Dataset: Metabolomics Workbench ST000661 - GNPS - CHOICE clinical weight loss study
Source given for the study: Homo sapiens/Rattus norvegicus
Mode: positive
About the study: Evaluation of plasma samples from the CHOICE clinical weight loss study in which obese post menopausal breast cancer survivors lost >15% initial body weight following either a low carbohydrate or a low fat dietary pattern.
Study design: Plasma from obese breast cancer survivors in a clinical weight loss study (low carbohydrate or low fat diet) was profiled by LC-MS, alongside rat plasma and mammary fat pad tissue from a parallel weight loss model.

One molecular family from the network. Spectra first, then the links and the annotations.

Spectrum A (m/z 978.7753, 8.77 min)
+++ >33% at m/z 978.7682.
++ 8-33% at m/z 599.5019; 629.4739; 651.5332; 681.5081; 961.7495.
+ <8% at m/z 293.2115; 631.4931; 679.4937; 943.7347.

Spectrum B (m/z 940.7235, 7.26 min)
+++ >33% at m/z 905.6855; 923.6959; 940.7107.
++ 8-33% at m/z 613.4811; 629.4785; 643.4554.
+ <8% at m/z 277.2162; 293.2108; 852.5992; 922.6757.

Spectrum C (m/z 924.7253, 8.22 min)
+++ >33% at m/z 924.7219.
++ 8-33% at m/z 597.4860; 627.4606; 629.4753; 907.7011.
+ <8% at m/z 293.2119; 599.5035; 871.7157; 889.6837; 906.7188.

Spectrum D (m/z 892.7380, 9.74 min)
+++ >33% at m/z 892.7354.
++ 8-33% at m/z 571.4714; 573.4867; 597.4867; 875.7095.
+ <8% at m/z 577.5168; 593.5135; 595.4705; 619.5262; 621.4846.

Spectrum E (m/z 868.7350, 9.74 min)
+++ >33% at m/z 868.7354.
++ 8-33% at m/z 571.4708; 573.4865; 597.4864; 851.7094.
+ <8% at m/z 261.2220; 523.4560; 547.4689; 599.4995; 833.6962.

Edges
C - E: 55.9902 (+C2O2)
D - E: 24.0030 (+C2)
A - C: 54.0500 (+C4H6)
B - C: 15.9982 (+O)

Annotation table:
E: Lipid: TG 52:6 (C55H94O6, [M+NH4]+). Sum composition; the individual chains are not resolved.
C: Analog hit: TG 52:7 | [M+NH4]+ | delta +58.0055 | +C2H2O2. Formula C57H94O8, [M+NH4]+. The scaffold is a hypothesis.
D: triacylglycerol; TG 54:8; C57H94O6; [M+NH4]+.
A: analog of C with +C4H6: C61H100O8 as [M+NH4]+ (level 3).
B: analog of C with +O: C57H94O9 as [M+NH4]+ (level 3).
